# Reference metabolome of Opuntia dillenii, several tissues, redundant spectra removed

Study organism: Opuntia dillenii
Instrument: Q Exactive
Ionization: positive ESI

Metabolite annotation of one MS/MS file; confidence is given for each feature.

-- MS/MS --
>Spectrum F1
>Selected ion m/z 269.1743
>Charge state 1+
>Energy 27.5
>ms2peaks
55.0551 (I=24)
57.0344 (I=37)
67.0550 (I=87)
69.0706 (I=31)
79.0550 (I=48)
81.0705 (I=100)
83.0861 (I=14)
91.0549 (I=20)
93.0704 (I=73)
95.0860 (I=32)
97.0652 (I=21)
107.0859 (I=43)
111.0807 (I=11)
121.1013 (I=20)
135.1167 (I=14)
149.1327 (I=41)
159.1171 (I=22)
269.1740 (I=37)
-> Assigned ions: 149.1327 C11H17+, 107.0859 C8H11+, 93.0704 C7H9+, 81.0705 C6H9+, 79.0550 C6H7+, 67.0550 C5H7+. Ion formula C15H25O4+; adduct and structure open.

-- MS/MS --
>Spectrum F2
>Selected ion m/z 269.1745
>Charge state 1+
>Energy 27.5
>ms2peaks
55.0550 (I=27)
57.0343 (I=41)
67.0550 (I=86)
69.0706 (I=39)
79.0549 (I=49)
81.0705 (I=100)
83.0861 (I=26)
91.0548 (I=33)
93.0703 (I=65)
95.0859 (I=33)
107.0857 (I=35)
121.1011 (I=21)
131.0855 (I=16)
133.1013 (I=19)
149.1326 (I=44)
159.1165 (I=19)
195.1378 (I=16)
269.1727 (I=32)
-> Fragments: 93.0703 C7H9+, 81.0705 C6H9+, 67.0550 C5H7+. Ion formula C15H25O4+; adduct and structure open.

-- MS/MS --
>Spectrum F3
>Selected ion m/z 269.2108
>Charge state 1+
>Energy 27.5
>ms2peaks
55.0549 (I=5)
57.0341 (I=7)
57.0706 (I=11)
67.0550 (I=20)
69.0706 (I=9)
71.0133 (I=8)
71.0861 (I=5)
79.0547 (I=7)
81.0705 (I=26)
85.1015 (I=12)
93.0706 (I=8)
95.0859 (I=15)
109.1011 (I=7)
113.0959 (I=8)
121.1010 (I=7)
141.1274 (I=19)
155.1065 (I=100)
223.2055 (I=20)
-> Main product ions: 223.2055 C15H27O+, 155.1065 C9H15O2+, 141.1274 C9H17O+, 95.0859 C7H11+, 81.0705 C6H9+, 67.0550 C5H7+. Ion formula C16H29O3+; adduct and structure open.

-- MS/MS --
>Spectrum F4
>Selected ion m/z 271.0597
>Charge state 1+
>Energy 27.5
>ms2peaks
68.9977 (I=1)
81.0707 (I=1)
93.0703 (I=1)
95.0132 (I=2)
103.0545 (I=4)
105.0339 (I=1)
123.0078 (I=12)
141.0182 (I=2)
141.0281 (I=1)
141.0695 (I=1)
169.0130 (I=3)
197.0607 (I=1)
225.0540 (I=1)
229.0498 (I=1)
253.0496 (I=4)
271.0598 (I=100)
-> Peaks explained: 253.0496 C15H9O4+, 103.0545 C8H7+. Ion formula C15H11O5+; adduct and structure open.

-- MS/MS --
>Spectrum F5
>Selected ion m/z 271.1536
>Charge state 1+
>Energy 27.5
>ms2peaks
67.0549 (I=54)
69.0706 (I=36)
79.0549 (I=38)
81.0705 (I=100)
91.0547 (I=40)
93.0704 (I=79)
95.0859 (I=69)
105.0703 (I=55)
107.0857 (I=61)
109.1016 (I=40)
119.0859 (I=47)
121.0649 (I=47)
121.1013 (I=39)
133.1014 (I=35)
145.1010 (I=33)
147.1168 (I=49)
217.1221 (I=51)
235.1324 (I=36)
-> Main product ions: 95.0859 C7H11+, 93.0704 C7H9+, 81.0705 C6H9+. Likely formula C14H22O5 ([M+H]+, ion C14H23O5+).

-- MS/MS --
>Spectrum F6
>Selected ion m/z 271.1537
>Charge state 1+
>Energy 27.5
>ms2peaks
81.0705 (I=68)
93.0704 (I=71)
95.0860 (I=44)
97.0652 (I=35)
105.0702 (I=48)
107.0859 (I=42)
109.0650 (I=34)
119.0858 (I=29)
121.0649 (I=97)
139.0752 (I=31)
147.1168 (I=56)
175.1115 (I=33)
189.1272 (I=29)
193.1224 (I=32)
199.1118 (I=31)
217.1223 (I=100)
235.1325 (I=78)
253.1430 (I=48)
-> Fragment formulas: 235.1325 C14H19O3+, 217.1223 C14H17O2+, 121.0649 C8H9O+, 93.0704 C7H9+. Ion formula C14H23O5+; adduct and structure open.

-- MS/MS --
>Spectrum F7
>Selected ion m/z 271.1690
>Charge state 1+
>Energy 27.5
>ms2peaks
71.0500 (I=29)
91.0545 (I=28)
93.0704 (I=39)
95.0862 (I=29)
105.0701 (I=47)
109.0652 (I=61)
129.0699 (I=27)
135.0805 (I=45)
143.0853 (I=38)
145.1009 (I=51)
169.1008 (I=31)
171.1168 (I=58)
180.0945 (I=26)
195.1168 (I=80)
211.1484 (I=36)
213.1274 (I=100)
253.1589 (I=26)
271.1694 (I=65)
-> Peaks explained: 213.1274 C15H17O+, 195.1168 C15H15+, 109.0652 C7H9O+. Ion formula C18H23O2+; adduct and structure open.

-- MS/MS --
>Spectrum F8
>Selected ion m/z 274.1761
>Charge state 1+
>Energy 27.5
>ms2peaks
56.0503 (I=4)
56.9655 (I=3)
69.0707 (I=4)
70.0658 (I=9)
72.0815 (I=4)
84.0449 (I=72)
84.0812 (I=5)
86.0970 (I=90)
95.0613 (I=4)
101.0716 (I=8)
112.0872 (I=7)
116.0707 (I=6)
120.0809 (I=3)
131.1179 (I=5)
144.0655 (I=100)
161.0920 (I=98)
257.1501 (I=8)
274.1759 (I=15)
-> Assigned ions: 161.0920 C6H13N2O3+, 144.0655 C6H10NO3+, 86.0970 C5H12N+, 84.0449 C4H6NO+. Likely formula C12H23N3O4 ([M+H]+, ion C12H24N3O4+). Likely class: Carboxylic acids and derivatives.
Candidates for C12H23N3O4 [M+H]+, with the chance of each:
- COC(=O)C(CCC(N)=O)NC(=O)C(N)CC(C)C (in silico) 0.13
- CCC(C)C(N)C(=O)NC(CCC(N)=O)C(=O)OC (in silico) 0.05
- something else 0.82

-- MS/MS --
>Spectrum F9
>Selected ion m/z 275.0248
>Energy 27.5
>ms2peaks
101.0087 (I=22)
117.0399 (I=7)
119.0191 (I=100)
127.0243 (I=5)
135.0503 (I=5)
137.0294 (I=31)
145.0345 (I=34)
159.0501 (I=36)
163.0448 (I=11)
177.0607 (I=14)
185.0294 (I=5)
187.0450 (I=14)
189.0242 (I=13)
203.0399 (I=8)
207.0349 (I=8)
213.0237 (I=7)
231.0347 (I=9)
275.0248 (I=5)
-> No annotation.

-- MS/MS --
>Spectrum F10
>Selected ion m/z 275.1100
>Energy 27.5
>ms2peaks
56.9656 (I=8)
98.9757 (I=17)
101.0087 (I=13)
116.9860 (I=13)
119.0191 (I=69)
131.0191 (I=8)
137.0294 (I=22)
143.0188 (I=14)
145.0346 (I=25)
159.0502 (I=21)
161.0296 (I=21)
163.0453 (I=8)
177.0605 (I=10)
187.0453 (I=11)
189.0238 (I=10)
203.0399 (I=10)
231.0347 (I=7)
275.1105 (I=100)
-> No confident match or formula.

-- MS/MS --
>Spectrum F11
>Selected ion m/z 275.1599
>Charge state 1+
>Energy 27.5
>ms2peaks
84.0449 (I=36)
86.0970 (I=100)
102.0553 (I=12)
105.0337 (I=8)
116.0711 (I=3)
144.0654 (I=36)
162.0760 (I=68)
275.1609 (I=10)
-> Fragment formulas: 162.0760 C6H12NO4+, 86.0970 C5H12N+, 84.0449 C4H6NO+. Level 3: related to the [M+H]+ ion of Leu-Glu, CC(C)CC(N)C(=O)NC(CCC(=O)O)C(=O)O, with +CH2 (+14.0157 Da). So [M+H]+ of C12H22N2O5. Suggests one more CH2 (methylated form or homolog). The scaffold is a hypothesis.

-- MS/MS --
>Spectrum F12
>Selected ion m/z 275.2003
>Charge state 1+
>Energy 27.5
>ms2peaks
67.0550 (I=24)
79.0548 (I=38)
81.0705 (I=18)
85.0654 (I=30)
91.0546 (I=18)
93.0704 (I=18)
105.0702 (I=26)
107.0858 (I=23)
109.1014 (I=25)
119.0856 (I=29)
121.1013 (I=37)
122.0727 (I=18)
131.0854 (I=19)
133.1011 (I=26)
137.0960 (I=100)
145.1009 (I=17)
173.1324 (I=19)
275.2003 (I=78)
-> Fragment formulas: 137.0960 C9H13O+, 121.1013 C9H13+, 85.0654 C5H9O+, 79.0548 C6H7+. Ion formula C18H27O2+; adduct and structure open.

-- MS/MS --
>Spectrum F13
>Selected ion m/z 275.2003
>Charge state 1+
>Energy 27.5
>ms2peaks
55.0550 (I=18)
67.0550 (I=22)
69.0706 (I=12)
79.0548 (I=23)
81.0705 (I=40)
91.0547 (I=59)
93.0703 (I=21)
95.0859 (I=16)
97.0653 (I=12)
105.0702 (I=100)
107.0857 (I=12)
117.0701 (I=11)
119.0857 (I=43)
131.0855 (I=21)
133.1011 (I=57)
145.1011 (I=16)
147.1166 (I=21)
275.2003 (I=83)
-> Main product ions: 133.1011 C10H13+, 119.0857 C9H11+, 105.0702 C8H9+, 91.0547 C7H7+, 81.0705 C6H9+, 79.0548 C6H7+. Ion formula C18H27O2+; adduct and structure open. Likely class: Fatty Acyls.

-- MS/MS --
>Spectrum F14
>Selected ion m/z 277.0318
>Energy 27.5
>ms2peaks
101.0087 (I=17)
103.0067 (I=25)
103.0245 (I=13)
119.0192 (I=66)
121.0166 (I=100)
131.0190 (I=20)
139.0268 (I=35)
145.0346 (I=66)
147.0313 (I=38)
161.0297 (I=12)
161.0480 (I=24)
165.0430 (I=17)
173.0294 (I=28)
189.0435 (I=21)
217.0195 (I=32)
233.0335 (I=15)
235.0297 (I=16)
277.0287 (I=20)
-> Unknown.

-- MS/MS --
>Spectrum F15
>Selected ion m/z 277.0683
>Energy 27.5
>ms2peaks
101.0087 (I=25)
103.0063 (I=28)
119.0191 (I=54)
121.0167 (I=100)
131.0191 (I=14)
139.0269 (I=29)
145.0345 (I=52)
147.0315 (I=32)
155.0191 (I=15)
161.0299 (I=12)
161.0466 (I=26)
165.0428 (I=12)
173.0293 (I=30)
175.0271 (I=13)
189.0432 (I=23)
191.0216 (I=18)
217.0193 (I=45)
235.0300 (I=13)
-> Not annotated.

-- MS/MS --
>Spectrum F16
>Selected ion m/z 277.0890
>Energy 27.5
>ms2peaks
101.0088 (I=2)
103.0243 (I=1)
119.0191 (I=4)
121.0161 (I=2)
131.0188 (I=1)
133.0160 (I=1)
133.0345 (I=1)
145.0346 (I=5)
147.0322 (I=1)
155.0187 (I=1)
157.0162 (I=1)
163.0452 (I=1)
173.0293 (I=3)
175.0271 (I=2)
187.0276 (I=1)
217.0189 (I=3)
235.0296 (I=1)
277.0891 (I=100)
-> Unassigned.

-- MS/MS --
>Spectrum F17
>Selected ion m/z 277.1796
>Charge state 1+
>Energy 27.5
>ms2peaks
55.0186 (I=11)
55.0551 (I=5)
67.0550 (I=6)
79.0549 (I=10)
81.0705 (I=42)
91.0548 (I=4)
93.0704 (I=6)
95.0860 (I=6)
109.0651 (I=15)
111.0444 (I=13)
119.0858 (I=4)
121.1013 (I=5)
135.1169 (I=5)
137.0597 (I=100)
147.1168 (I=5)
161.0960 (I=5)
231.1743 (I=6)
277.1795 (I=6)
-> Assigned ions: 137.0597 C8H9O2+, 111.0444 C6H7O2+, 109.0651 C7H9O+, 81.0705 C6H9+, 79.0549 C6H7+, 55.0186 C3H3O+. Ion formula C17H25O3+; adduct and structure open.

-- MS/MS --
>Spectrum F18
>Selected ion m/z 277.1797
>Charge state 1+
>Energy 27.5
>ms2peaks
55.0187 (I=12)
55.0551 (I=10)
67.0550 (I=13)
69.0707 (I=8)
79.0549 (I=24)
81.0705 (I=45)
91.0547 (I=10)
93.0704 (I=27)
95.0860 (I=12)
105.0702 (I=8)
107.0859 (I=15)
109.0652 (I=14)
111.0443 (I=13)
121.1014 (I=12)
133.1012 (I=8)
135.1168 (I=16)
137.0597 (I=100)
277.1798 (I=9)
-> Peaks explained: 137.0597 C8H9O2+, 81.0705 C6H9+. Ion formula C17H25O3+; adduct and structure open.

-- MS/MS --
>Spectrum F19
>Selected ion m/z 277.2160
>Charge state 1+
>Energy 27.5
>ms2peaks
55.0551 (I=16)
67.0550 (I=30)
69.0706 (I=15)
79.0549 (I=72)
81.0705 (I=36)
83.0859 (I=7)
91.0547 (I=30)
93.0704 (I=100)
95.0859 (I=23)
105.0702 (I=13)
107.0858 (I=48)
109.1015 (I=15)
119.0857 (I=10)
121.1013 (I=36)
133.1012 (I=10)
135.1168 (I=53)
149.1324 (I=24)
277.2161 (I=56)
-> Assigned ions: 135.1168 C10H15+, 121.1013 C9H13+, 107.0858 C8H11+, 93.0704 C7H9+, 81.0705 C6H9+, 79.0549 C6H7+. Lipid FA 18:3;O (C18H30O3, [M+H-H2O]+), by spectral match. Class: fatty acid.

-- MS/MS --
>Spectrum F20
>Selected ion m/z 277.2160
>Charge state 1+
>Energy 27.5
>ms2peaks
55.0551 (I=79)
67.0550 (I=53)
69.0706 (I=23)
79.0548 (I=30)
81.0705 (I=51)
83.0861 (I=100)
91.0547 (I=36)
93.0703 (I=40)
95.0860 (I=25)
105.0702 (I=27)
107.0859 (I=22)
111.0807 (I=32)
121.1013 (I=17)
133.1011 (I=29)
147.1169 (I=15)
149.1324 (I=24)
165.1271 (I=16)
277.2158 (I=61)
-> Fragment formulas: 83.0861 C6H11+, 81.0705 C6H9+, 67.0550 C5H7+, 55.0551 C4H7+. Ion formula C18H29O2+; adduct and structure open.
Candidates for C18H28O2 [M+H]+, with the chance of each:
- O=C(C=CCCC(=O)C1CCCCC1)C1CCCCC1 (in silico) 0.07
- CCCCCCC(=O)C=CC=CC(=O)C1CCCCC1 (in silico) 0.06
- C=CCCCCC(=O)C=CCCC(=O)CCCCC=C (in silico) 0.03
- something else 0.84
